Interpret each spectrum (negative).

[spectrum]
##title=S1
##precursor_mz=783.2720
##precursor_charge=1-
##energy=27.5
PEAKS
> x 59.0138 | ab 999 | id C2H3O2-
> x 71.0138 | ab 147 | id C3H3O2-
> x 85.0295 | ab 65 | id C4H5O2-
> x 101.0244 | ab 104 | id C4H5O3-
> x 113.0245 | ab 67 | id C5H5O3-
> x 123.0453 | ab 169 | id C7H7O2-
> x 153.0559 | ab 68 | id C8H9O3-
> x 161.0455 | ab 98 | id C6H9O5-
> x 161.1336 | ab 188 | id C12H17-
> x 205.1233 | ab 152 | id C13H17O2-
> x 221.0666 | ab 237 | id C8H13O7-
> x 223.1339 | ab 213 | id C13H19O3-
> x 249.1132 | ab 70 | id C14H17O4-
> x 267.1236 | ab 391
> x 309.1344 | ab 75 | id C16H21O6-
> x 429.1766 | ab 203
> x 577.2272 | ab 162
> x 783.2694 | ab 78 | id C36H47O19- precursor
C36H47O19-; most likely C36H48O19 as [M-H]-. No structure assigned. Confidence 0.97.

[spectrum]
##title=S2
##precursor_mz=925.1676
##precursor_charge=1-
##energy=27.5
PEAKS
> x 65.0032 | ab 106 | id C4HO-
> x 107.0138 | ab 209
> x 109.0295 | ab 98 | id C6H5O2-
> x 151.0036 | ab 750
> x 152.0114 | ab 145 | id C7H4O4-•
> x 178.9985 | ab 755
> x 193.0144 | ab 101 | id C9H5O5-
> x 203.0349 | ab 87 | id C11H7O4-
> x 227.0348 | ab 125 | id C13H7O4-
> x 254.0207 | ab 116
> x 255.0298 | ab 161
> x 269.0089 | ab 153
> x 271.0240 | ab 169
> x 407.0400 | ab 100
> x 601.0617 | ab 183
> x 763.1138 | ab 740
> x 764.1157 | ab 143
> x 925.1677 | ab 999 | id C42H37O24- precursor
C42H37O24-; most likely C42H38O24 as [M-H]-. No structure assigned. Confidence 0.98.

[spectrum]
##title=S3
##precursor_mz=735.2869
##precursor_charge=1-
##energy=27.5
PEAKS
> x 57.0344 | ab 81 | id C3H5O-
> x 61.9883 | ab 89
> x 71.0137 | ab 45 | id C3H3O2-
> x 99.0816 | ab 296 | id C6H11O-
> x 123.0452 | ab 999 | id C7H7O2-
> x 124.0484 | ab 50
> x 127.0765 | ab 636 | id C7H11O2-
> x 129.0557 | ab 307 | id C6H9O3-
> x 153.0556 | ab 719 | id C8H9O3-
> x 154.0589 | ab 32
> x 161.0454 | ab 53 | id C6H9O5-
> x 171.0660 | ab 138 | id C8H11O4-
> x 189.0767 | ab 77 | id C8H13O5-
> x 285.0977 | ab 191
> x 457.1710 | ab 727
> x 458.1741 | ab 76
> x 629.2444 | ab 205
> x 630.2476 | ab 42
C36H47O16-; most likely C36H48O16 as [M-H]-. No structure assigned. Confidence 0.98.

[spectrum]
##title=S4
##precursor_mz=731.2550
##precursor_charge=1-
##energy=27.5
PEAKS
> x 59.0138 | ab 284 | id C2H3O2-
> x 61.9883 | ab 194
> x 71.0137 | ab 96 | id C3H3O2-
> x 83.0502 | ab 50 | id C5H7O-
> x 89.0244 | ab 95 | id C3H5O3-
> x 101.0243 | ab 72 | id C4H5O3-
> x 113.0245 | ab 113 | id C5H5O3-
> x 119.0351 | ab 69 | id C4H7O4-
> x 127.0402 | ab 118 | id C6H7O3-
> x 138.0324 | ab 53
> x 147.0452 | ab 476 | id C9H7O2-
> x 153.0558 | ab 999 | id C8H9O3-
> x 154.0591 | ab 47
> x 161.0457 | ab 69 | id C6H9O5-
> x 161.0609 | ab 227 | id C10H9O2-
> x 179.0562 | ab 95 | id C6H11O6-
> x 189.0558 | ab 91 | id C11H9O3-
> x 687.3950 | ab 58
The ion is C36H43O16-. Confidence 0.95.

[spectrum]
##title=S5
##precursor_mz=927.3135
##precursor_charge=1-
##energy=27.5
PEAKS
> x 81.0710 | ab 36
> x 109.0659 | ab 63 | id C7H9O-
> x 119.0502 | ab 101 | id C8H7O-
> x 123.0452 | ab 228 | id C7H7O2-
> x 127.0765 | ab 161 | id C7H11O2-
> x 133.0659 | ab 35
> x 138.0322 | ab 95
> x 145.0293 | ab 54 | id C9H5O2-
> x 153.0557 | ab 999 | id C8H9O3-
> x 154.0593 | ab 38
> x 161.0604 | ab 73 | id C10H9O2-
> x 163.0400 | ab 87 | id C9H7O3-
> x 171.0661 | ab 132 | id C8H11O4-
> x 205.0505 | ab 85 | id C11H9O4-
> x 265.0717 | ab 39
> x 439.1606 | ab 612
> x 440.1646 | ab 64
C42H55O23-; most likely C42H56O23 as [M-H]-. No structure assigned. Likely class: Organooxygen compounds. Confidence 0.99.

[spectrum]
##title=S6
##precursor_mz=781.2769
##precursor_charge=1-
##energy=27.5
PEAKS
> x 59.0138 | ab 999 | id C2H3O2-
> x 71.0138 | ab 776 | id C3H3O2-
> x 73.0295 | ab 100 | id C3H5O2-
> x 85.0296 | ab 249 | id C4H5O2-
> x 89.0244 | ab 682 | id C3H5O3-
> x 101.0244 | ab 450 | id C4H5O3-
> x 113.0245 | ab 374 | id C5H5O3-
> x 119.0350 | ab 272 | id C4H7O4-
> x 123.0452 | ab 150 | id C7H7O2-
> x 127.0766 | ab 240 | id C7H11O2-
> x 143.0349 | ab 120 | id C6H7O4-
> x 153.0557 | ab 773 | id C8H9O3-
> x 161.0455 | ab 354 | id C6H9O5-
> x 179.0559 | ab 446 | id C6H11O6-
> x 323.0980 | ab 679
> x 447.1504 | ab 420
> x 601.2151 | ab 85 | id C27H37O15- loss of C6H12O6
> x 781.2788 | ab 252 | id C33H49O21- precursor
C33H49O21-; most likely C33H50O21 as [M-H]-. No structure assigned. Likely class: Organooxygen compounds. Confidence 1.00.

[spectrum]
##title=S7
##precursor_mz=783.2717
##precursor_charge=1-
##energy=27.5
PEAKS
> x 59.0138 | ab 999 | id C2H3O2-
> x 71.0138 | ab 154 | id C3H3O2-
> x 101.0244 | ab 101 | id C4H5O3-
> x 113.0246 | ab 81 | id C5H5O3-
> x 123.0452 | ab 149 | id C7H7O2-
> x 127.0764 | ab 75 | id C7H11O2-
> x 153.0556 | ab 64 | id C8H9O3-
> x 161.0456 | ab 101 | id C6H9O5-
> x 161.1335 | ab 181 | id C12H17-
> x 187.1129 | ab 64 | id C13H15O-
> x 205.1232 | ab 141 | id C13H17O2-
> x 221.0665 | ab 254 | id C8H13O7-
> x 223.1338 | ab 223 | id C13H19O3-
> x 249.1124 | ab 67
> x 267.1237 | ab 415 | id C14H19O5-
> x 309.1341 | ab 75
> x 429.1766 | ab 236 | id C20H29O10-
> x 577.2284 | ab 123
C36H47O19-; most likely C36H48O19 as [M-H]-. No structure assigned. Confidence 0.97.

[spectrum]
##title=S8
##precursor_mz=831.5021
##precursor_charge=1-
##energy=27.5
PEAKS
> x 78.9590 | ab 904 | id O3P-
> x 80.9653 | ab 76
> x 96.9696 | ab 190 | id H2O4P-
> x 152.9958 | ab 228 | id C3H6O5P-
> x 223.0014 | ab 80 | id C6H8O7P-
> x 241.0116 | ab 361
> x 255.2326 | ab 678
> x 256.2356 | ab 48
> x 259.0218 | ab 31
> x 277.2169 | ab 366
> x 278.2198 | ab 39
> x 391.2248 | ab 103
> x 553.2785 | ab 84 | id C25H46O11P-
> x 831.5017 | ab 999 | id C43H76O13P- precursor
Level 3: PI 16:0_18:3 | C43H77O13P | [M-H]-.

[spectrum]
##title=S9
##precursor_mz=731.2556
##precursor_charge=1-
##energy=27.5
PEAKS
> x 59.0137 | ab 132 | id C2H3O2-
> x 61.9883 | ab 84
> x 71.0138 | ab 104 | id C3H3O2-
> x 89.0244 | ab 88 | id C3H5O3-
> x 101.0244 | ab 51 | id C4H5O3-
> x 109.0660 | ab 35
> x 113.0245 | ab 93 | id C5H5O3-
> x 119.0349 | ab 73 | id C4H7O4-
> x 131.0501 | ab 40 | id C9H7O-
> x 138.0322 | ab 54
> x 147.0451 | ab 467 | id C9H7O2-
> x 153.0557 | ab 999 | id C8H9O3-
> x 154.0591 | ab 45
> x 161.0458 | ab 77 | id C6H9O5-
> x 161.0609 | ab 245 | id C10H9O2-
> x 179.0560 | ab 118 | id C6H11O6-
> x 189.0557 | ab 112 | id C11H9O3-
The ion is C36H43O16-. Confidence 0.95.

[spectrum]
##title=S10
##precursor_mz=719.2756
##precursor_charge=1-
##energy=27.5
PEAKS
> x 59.0138 | ab 709 | id C2H3O2-
> x 61.9883 | ab 183
> x 71.0138 | ab 435 | id C3H3O2-
> x 85.0295 | ab 73 | id C4H5O2-
> x 89.0244 | ab 616 | id C3H5O3-
> x 101.0244 | ab 231 | id C4H5O3-
> x 113.0244 | ab 223 | id C5H5O3-
> x 119.0349 | ab 246 | id C4H7O4-
> x 123.0452 | ab 275 | id C7H7O2-
> x 127.0764 | ab 148 | id C7H11O2-
> x 143.0347 | ab 78 | id C6H7O4-
> x 153.0557 | ab 999 | id C8H9O3-
> x 161.0455 | ab 92 | id C6H9O5-
> x 171.0659 | ab 85 | id C8H11O4-
> x 179.0560 | ab 410 | id C6H11O6-
> x 439.1604 | ab 87
> x 539.2144 | ab 91 | id C26H35O12- loss of C6H12O6
> x 683.3850 | ab 61
The ion is C32H47O18-. Confidence 0.95.

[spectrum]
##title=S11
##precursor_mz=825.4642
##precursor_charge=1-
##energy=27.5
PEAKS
> x 59.0138 | ab 279 | id C2H3O2-
> x 61.9883 | ab 237
> x 69.9203 | ab 54
> x 71.0138 | ab 350 | id C3H3O2-
> x 73.0295 | ab 90 | id C3H5O2-
> x 83.0138 | ab 57 | id C4H3O2-
> x 85.0295 | ab 148 | id C4H5O2-
> x 89.0244 | ab 109 | id C3H5O3-
> x 96.9601 | ab 36
> x 101.0244 | ab 285 | id C4H5O3-
> x 113.0246 | ab 133 | id C5H5O3-
> x 119.0349 | ab 39 | id C4H7O4-
> x 123.0450 | ab 43 | id C7H7O2-
> x 125.0242 | ab 36 | id C6H5O3-
> x 161.0453 | ab 42 | id C6H9O5-
> x 483.3482 | ab 52 | id C31H47O4-
> x 807.4543 | ab 71 | id C43H67O14- loss of H2O
> x 825.4647 | ab 999 | id C43H69O15- precursor
The ion is C43H69O15-. Likely class: Prenol lipids. Confidence 1.00.

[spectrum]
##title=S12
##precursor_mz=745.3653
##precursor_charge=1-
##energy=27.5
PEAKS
> x 59.0138 | ab 766 | id C2H3O2-
> x 61.9883 | ab 606
> x 71.0138 | ab 211 | id C3H3O2-
> x 83.0502 | ab 341 | id C5H7O-
> x 85.0295 | ab 86 | id C4H5O2-
> x 88.9881 | ab 86 | id C2HO4-
> x 101.0244 | ab 83 | id C4H5O3-
> x 127.0401 | ab 999 | id C6H7O3-
> x 137.0609 | ab 90 | id C8H9O2-
> x 139.0766 | ab 283 | id C8H11O2-
> x 153.0559 | ab 89 | id C8H9O3-
> x 165.0557 | ab 172 | id C9H9O3-
> x 513.3076 | ab 171 | id C27H45O9-
> x 531.3196 | ab 80 | id C27H47O10-
> x 597.3633 | ab 362
> x 615.3748 | ab 242
> x 657.3873 | ab 158 | id C34H57O12- loss of C2O4
> x 701.3762 | ab 306 | id C35H57O14- loss of CO2
The ion is C36H57O16-. Confidence 0.91.

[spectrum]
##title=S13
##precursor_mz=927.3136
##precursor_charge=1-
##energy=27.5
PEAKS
> x 81.0709 | ab 33
> x 109.0659 | ab 68 | id C7H9O-
> x 119.0502 | ab 108 | id C8H7O-
> x 123.0452 | ab 224 | id C7H7O2-
> x 127.0765 | ab 168 | id C7H11O2-
> x 138.0323 | ab 84
> x 145.0297 | ab 46 | id C9H5O2-
> x 153.0557 | ab 999 | id C8H9O3-
> x 154.0591 | ab 65
> x 163.0401 | ab 84 | id C9H7O3-
> x 171.0662 | ab 140 | id C8H11O4-
> x 325.0930 | ab 37
> x 439.1607 | ab 491
> x 440.1639 | ab 81
> x 441.1675 | ab 32
> x 621.2307 | ab 51
> x 927.3123 | ab 45 | id C42H55O23- precursor
C42H55O23-; most likely C42H56O23 as [M-H]-. No structure assigned. Confidence 0.99.

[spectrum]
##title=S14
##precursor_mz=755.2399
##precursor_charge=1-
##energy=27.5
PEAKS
> x 119.0502 | ab 818 | id C8H7O-
> x 120.0534 | ab 38
> x 163.0399 | ab 999 | id C9H7O3-
> x 164.0435 | ab 53
> x 325.0930 | ab 47 | id C15H17O8-
> x 431.1338 | ab 36
> x 487.1453 | ab 259
> x 488.1484 | ab 31
> x 593.1878 | ab 177 | id C28H33O14- loss of C6H10O5
> x 594.1906 | ab 33
C34H43O19-; most likely C34H44O19 as [M-H]-. No structure assigned. Likely class: Organooxygen compounds. Confidence 0.99.

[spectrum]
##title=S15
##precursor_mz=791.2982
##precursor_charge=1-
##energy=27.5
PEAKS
> x 59.0138 | ab 653 | id C2H3O2-
> x 61.9883 | ab 217
> x 71.0138 | ab 429 | id C3H3O2-
> x 89.0244 | ab 535 | id C3H5O3-
> x 101.0245 | ab 195 | id C4H5O3-
> x 113.0245 | ab 163 | id C5H5O3-
> x 119.0350 | ab 227 | id C4H7O4-
> x 123.0452 | ab 385 | id C7H7O2-
> x 127.0765 | ab 465 | id C7H11O2-
> x 129.0559 | ab 165 | id C6H9O3-
> x 153.0557 | ab 999 | id C8H9O3-
> x 161.0456 | ab 108 | id C6H9O5-
> x 171.0662 | ab 154 | id C8H11O4-
> x 179.0560 | ab 556 | id C6H11O6-
> x 439.1611 | ab 150 | id C21H27O10-
> x 457.1711 | ab 197
> x 619.2233 | ab 250
> x 791.2961 | ab 102 | id C35H51O20- precursor
The ion is C35H51O20-. Likely class: Organooxygen compounds. Confidence 0.99.

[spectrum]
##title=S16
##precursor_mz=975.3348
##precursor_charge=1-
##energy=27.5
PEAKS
> x 71.0137 | ab 96 | id C3H3O2-
> x 85.0295 | ab 44 | id C4H5O2-
> x 93.0350 | ab 38
> x 109.0659 | ab 49 | id C7H9O-
> x 121.0291 | ab 38
> x 123.0449 | ab 230 | id C7H7O2-
> x 127.0766 | ab 207 | id C7H11O2-
> x 138.0322 | ab 73
> x 153.0557 | ab 999 | id C8H9O3-
> x 154.0588 | ab 48
> x 171.0660 | ab 127 | id C8H11O4-
> x 246.2506 | ab 32
> x 269.1039 | ab 45 | id C13H17O6-
> x 327.0876 | ab 79 | id C18H15O6-
> x 439.1610 | ab 691 | id C21H27O10-
> x 457.1705 | ab 117
> x 619.2245 | ab 309 | id C27H39O16-
> x 707.0390 | ab 33
C43H59O25-; most likely C42H58O23 as [M+HCOO]-. No structure assigned. Likely class: Organooxygen compounds. Confidence 0.98.
Possible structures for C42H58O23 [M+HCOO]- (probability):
0.30 Gymnoside III, CC(=O)OCC1OC(OC(CC(=O)OCc2ccc(OC3OC(CO)C(O)C(O)C3O)cc2)(CC(C)C)C(=O)OCc2ccc(OC3OC(CO)C(O)C(O)C3O)cc2)C(O)C(O)C1O
0.08 CCC(C)C(CC(=O)OCc1ccc(OC2OC(COC(C)=O)C(O)C(O)C2O)cc1)(OC1OC(CO)C(O)C(O)C1O)C(=O)OCc1ccc(OC2OC(CO)C(O)C(O)C2O)cc1 (in silico)
0.62 not listed

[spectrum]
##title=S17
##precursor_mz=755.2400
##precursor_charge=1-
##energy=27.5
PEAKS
> x 59.0137 | ab 31
> x 119.0502 | ab 565 | id C8H7O-
> x 163.0400 | ab 999 | id C9H7O3-
> x 164.0435 | ab 38
> x 323.0981 | ab 40
> x 431.1343 | ab 123
> x 593.1873 | ab 247
> x 594.1910 | ab 37
C34H43O19-; most likely C34H44O19 as [M-H]-. No structure assigned. Likely class: Organooxygen compounds. Confidence 0.99.

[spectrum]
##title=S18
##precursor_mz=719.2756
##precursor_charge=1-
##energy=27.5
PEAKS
> x 59.0138 | ab 709 | id C2H3O2-
> x 61.9883 | ab 183
> x 71.0138 | ab 435 | id C3H3O2-
> x 85.0295 | ab 73 | id C4H5O2-
> x 89.0244 | ab 616 | id C3H5O3-
> x 101.0244 | ab 231 | id C4H5O3-
> x 113.0244 | ab 223 | id C5H5O3-
> x 119.0349 | ab 246 | id C4H7O4-
> x 123.0452 | ab 275 | id C7H7O2-
> x 127.0764 | ab 148 | id C7H11O2-
> x 143.0347 | ab 78 | id C6H7O4-
> x 153.0557 | ab 999 | id C8H9O3-
> x 161.0455 | ab 92 | id C6H9O5-
> x 171.0659 | ab 85 | id C8H11O4-
> x 179.0560 | ab 410 | id C6H11O6-
> x 439.1604 | ab 87
> x 539.2144 | ab 91 | id C26H35O12- loss of C6H12O6
> x 683.3850 | ab 61
The ion is C32H47O18-. Confidence 0.95.

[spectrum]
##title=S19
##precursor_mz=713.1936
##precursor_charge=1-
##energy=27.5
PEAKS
> x 59.0138 | ab 52 | id C2H3O2-
> x 60.9930 | ab 166 | id CHO3-
> x 61.9883 | ab 83
> x 88.9880 | ab 999 | id C2HO4-
The ion is C31H37O19-. Confidence 0.93.

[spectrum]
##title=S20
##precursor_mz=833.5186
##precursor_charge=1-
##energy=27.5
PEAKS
> x 59.0136 | ab 42 | id C2H3O2-
> x 78.9591 | ab 763 | id O3P-
> x 80.9652 | ab 25
> x 96.9696 | ab 195 | id H2O4P-
> x 152.9960 | ab 232 | id C3H6O5P-
> x 223.0005 | ab 70
> x 241.0122 | ab 316 | id C6H10O8P-
> x 255.2328 | ab 487
> x 256.2362 | ab 73
> x 279.2327 | ab 461
> x 280.2364 | ab 42
> x 297.0370 | ab 25
> x 391.2260 | ab 62 | id C19H36O6P-
> x 553.2778 | ab 45
> x 833.5174 | ab 999 | id C43H78O13P- precursor
Lipid: PI 16:0_18:2 (C43H79O13P, [M-H]-).

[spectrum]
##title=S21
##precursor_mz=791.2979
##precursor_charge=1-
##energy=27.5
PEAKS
> x 59.0137 | ab 663 | id C2H3O2-
> x 71.0138 | ab 450 | id C3H3O2-
> x 89.0244 | ab 618 | id C3H5O3-
> x 101.0244 | ab 216 | id C4H5O3-
> x 113.0244 | ab 179 | id C5H5O3-
> x 119.0349 | ab 225 | id C4H7O4-
> x 123.0452 | ab 200 | id C7H7O2-
> x 127.0764 | ab 349 | id C7H11O2-
> x 129.0558 | ab 251 | id C6H9O3-
> x 138.0322 | ab 77
> x 153.0556 | ab 999 | id C8H9O3-
> x 161.0453 | ab 101 | id C6H9O5-
> x 171.0662 | ab 151 | id C8H11O4-
> x 179.0560 | ab 548 | id C6H11O6-
> x 351.1292 | ab 968
> x 352.1328 | ab 73
> x 439.1604 | ab 429
> x 619.2243 | ab 86
The ion is C35H51O20-. Likely class: Organooxygen compounds. Confidence 0.99.

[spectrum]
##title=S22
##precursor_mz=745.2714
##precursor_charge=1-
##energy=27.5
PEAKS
> x 59.0138 | ab 999 | id C2H3O2-
> x 61.9883 | ab 786
> x 71.0138 | ab 633 | id C3H3O2-
> x 85.0294 | ab 101 | id C4H5O2-
> x 89.0244 | ab 799 | id C3H5O3-
> x 101.0244 | ab 362 | id C4H5O3-
> x 113.0244 | ab 223 | id C5H5O3-
> x 119.0349 | ab 326 | id C4H7O4-
> x 122.0375 | ab 57
> x 143.0348 | ab 56 | id C6H7O4-
> x 149.0243 | ab 104 | id C8H5O3-
> x 150.0322 | ab 289 | id C8H6O3-•
> x 165.0556 | ab 268 | id C9H9O3-
> x 179.0562 | ab 98 | id C6H11O6-
> x 195.0664 | ab 170 | id C10H11O4-
> x 339.0867 | ab 147
> x 369.1336 | ab 233
> x 517.1862 | ab 98
The ion is C37H45O16-. Confidence 0.98.

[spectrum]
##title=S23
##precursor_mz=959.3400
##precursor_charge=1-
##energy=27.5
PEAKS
> x 71.0138 | ab 177 | id C3H3O2-
> x 73.0294 | ab 59 | id C3H5O2-
> x 85.0295 | ab 107 | id C4H5O2-
> x 101.0244 | ab 158 | id C4H5O3-
> x 113.0244 | ab 65 | id C5H5O3-
> x 119.0503 | ab 405 | id C8H7O-
> x 127.0765 | ab 56 | id C7H11O2-
> x 153.0559 | ab 138 | id C8H9O3-
> x 161.0456 | ab 57 | id C6H9O5-
> x 163.0401 | ab 999 | id C9H7O3-
> x 171.0662 | ab 56 | id C8H11O4-
> x 279.1448 | ab 249
> x 321.1554 | ab 141
> x 325.0936 | ab 57 | id C15H17O8-
> x 431.1343 | ab 533
> x 432.1372 | ab 51
> x 439.1611 | ab 119 | id C21H27O10-
> x 619.2231 | ab 58
The ion is C43H59O24-. Confidence 0.97.

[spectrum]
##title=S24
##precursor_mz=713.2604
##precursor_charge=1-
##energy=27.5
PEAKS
> x 59.0136 | ab 59 | id C2H3O2-
> x 61.9883 | ab 195
> x 132.0215 | ab 76
> x 133.0297 | ab 124 | id C8H5O2-
> x 134.0374 | ab 702 | id C8H6O2-•
> x 135.0455 | ab 252 | id C8H7O2-
> x 137.0237 | ab 75
> x 149.0603 | ab 51 | id C9H9O2-
> x 160.0166 | ab 203
> x 161.0241 | ab 148 | id C9H5O3-
> x 175.0399 | ab 165 | id C10H7O3-
> x 178.0273 | ab 75 | id C9H6O4-•
> x 179.0350 | ab 153 | id C9H7O4-
> x 185.1182 | ab 52 | id C10H17O3-
> x 193.0507 | ab 234 | id C10H9O4-
> x 494.1733 | ab 69
> x 509.1959 | ab 256
> x 713.2597 | ab 999 | id C40H41O12- precursor
The ion is C40H41O12-. Likely class: Dibenzylbutane lignans. Confidence 1.00.

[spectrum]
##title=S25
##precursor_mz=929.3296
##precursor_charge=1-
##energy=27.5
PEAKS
> x 71.0138 | ab 81 | id C3H3O2-
> x 73.0295 | ab 125 | id C3H5O2-
> x 101.0244 | ab 87 | id C4H5O3-
> x 109.0659 | ab 61 | id C7H9O-
> x 113.0245 | ab 59
> x 123.0452 | ab 147 | id C7H7O2-
> x 127.0765 | ab 352 | id C7H11O2-
> x 138.0322 | ab 68
> x 153.0557 | ab 999 | id C8H9O3-
> x 154.0593 | ab 41
> x 161.0456 | ab 51 | id C6H9O5-
> x 171.0662 | ab 230 | id C8H11O4-
> x 221.0662 | ab 47
> x 439.1606 | ab 637
> x 440.1645 | ab 61
> x 481.1704 | ab 46
> x 661.2346 | ab 292
> x 662.2374 | ab 39
[M-H]- of Gymnoside III (C42H58O23); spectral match. OC1C(Oc2ccc(COC(=O)CC(CC(C)C)(OC3OC(COC(C)=O)C(O)C(O)C3O)C(=O)OCc3ccc(OC4OC(CO)C(O)C(O)C4O)cc3)cc2)OC(CO)C(O)C1O Stereochemistry is not determined.

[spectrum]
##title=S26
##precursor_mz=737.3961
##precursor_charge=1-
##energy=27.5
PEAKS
> x 59.0138 | ab 999 | id C2H3O2-
> x 61.9883 | ab 610
> x 71.0138 | ab 579 | id C3H3O2-
> x 73.0293 | ab 93 | id C3H5O2-
> x 85.0295 | ab 161 | id C4H5O2-
> x 89.0244 | ab 359 | id C3H5O3-
> x 95.0140 | ab 67 | id C5H3O2-
> x 101.0245 | ab 262 | id C4H5O3-
> x 113.0245 | ab 326 | id C5H5O3-
> x 119.0351 | ab 195 | id C4H7O4-
> x 161.0454 | ab 62 | id C6H9O5-
> x 179.0562 | ab 73 | id C6H11O6-
> x 471.3336 | ab 75 | id C26H47O7-
> x 633.3854 | ab 585
> x 634.3910 | ab 120
> x 651.3950 | ab 568
> x 652.3975 | ab 125
> x 693.4058 | ab 149
The ion is C35H61O16-. Confidence 0.91.

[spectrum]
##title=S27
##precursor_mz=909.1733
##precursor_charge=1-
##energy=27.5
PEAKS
> x 65.0033 | ab 123 | id C4HO-
> x 107.0139 | ab 232
> x 124.0169 | ab 111 | id C6H4O3-•
> x 151.0037 | ab 813
> x 152.0115 | ab 297 | id C7H4O4-•
> x 178.9986 | ab 832
> x 193.0141 | ab 105 | id C9H5O5-
> x 227.0347 | ab 91
> x 254.0223 | ab 116
> x 255.0301 | ab 144
> x 389.0250 | ab 106
> x 403.0457 | ab 86
> x 405.0619 | ab 87 | id C22H13O8-
> x 407.0410 | ab 132 | id C21H11O9-
> x 585.0683 | ab 181 | id C30H17O13-
> x 747.1201 | ab 699
> x 748.1220 | ab 119
> x 909.1725 | ab 999 | id C42H37O23- precursor
C42H37O23-; most likely C42H38O23 as [M-H]-. No structure assigned. Likely class: Flavonoids. Confidence 0.97.

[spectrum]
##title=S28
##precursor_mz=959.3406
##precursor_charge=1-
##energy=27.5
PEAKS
> x 71.0138 | ab 176 | id C3H3O2-
> x 73.0294 | ab 76 | id C3H5O2-
> x 85.0295 | ab 109 | id C4H5O2-
> x 101.0244 | ab 181 | id C4H5O3-
> x 113.0246 | ab 87 | id C5H5O3-
> x 119.0502 | ab 480 | id C8H7O-
> x 127.0765 | ab 45 | id C7H11O2-
> x 153.0557 | ab 123 | id C8H9O3-
> x 161.0457 | ab 69 | id C6H9O5-
> x 163.0400 | ab 999 | id C9H7O3-
> x 269.0818 | ab 46 | id C16H13O4-
> x 279.1446 | ab 266
> x 321.1548 | ab 122
> x 325.0923 | ab 44
> x 431.1342 | ab 573
> x 432.1374 | ab 47
> x 439.1610 | ab 90 | id C21H27O10-
> x 619.2219 | ab 49
The ion is C43H59O24-. Confidence 0.97.

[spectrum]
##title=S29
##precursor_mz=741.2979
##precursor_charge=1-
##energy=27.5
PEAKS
> x 59.0138 | ab 999 | id C2H3O2-
> x 71.0138 | ab 171 | id C3H3O2-
> x 73.0294 | ab 39
> x 85.0295 | ab 53 | id C4H5O2-
> x 89.0243 | ab 64 | id C3H5O3-
> x 101.0243 | ab 100 | id C4H5O3-
> x 113.0246 | ab 52 | id C5H5O3-
> x 115.0036 | ab 89 | id C4H3O4-
> x 123.0451 | ab 59 | id C7H7O2-
> x 161.0455 | ab 53 | id C6H9O5-
> x 269.1033 | ab 121 | id C13H17O6-
> x 311.1140 | ab 57 | id C15H19O7-
> x 357.0980 | ab 71 | id C19H17O7-
> x 401.1111 | ab 36
> x 581.1320 | ab 44
Best ion formula, uncertain: C35H49O17-. Confidence 0.66.

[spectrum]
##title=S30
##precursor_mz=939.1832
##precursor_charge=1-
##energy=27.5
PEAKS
> x 65.0032 | ab 124 | id C4HO-
> x 107.0139 | ab 244
> x 124.0165 | ab 88 | id C6H4O3-•
> x 151.0036 | ab 778
> x 152.0115 | ab 308 | id C7H4O4-•
> x 178.9984 | ab 829
> x 193.0136 | ab 104
> x 227.0346 | ab 96
> x 253.0144 | ab 76
> x 254.0213 | ab 141
> x 255.0287 | ab 139
> x 389.0300 | ab 94
> x 407.0390 | ab 120
> x 597.0680 | ab 94 | id C31H17O13-
> x 615.0771 | ab 96
> x 777.1302 | ab 589
> x 778.1309 | ab 79
> x 939.1837 | ab 999 | id C43H39O24- precursor
C43H39O24-; most likely C43H40O24 as [M-H]-. No structure assigned. Confidence 0.96.

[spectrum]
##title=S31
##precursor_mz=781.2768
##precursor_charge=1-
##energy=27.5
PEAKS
> x 59.0138 | ab 382 | id C2H3O2-
> x 71.0138 | ab 372 | id C3H3O2-
> x 85.0294 | ab 142 | id C4H5O2-
> x 89.0245 | ab 225 | id C3H5O3-
> x 101.0244 | ab 235 | id C4H5O3-
> x 113.0244 | ab 179 | id C5H5O3-
> x 123.0452 | ab 196 | id C7H7O2-
> x 127.0765 | ab 313 | id C7H11O2-
> x 138.0321 | ab 128 | id C7H6O3-•
> x 153.0558 | ab 999 | id C8H9O3-
> x 161.0457 | ab 138 | id C6H9O5-
> x 171.0663 | ab 149 | id C8H11O4-
> x 179.0561 | ab 112 | id C6H11O6-
> x 323.0983 | ab 486
> x 439.1600 | ab 147
> x 447.1508 | ab 328
> x 601.2137 | ab 579
> x 781.2767 | ab 249 | id C33H49O21- precursor
C33H49O21-; most likely C33H50O21 as [M-H]-. No structure assigned. Confidence 0.99.

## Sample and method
Organism listed for the study: Bletilla striata
Instrument: Q Exactive
Project: Reference metabolome of Bletilla striata, several tissues, redundant spectra removed
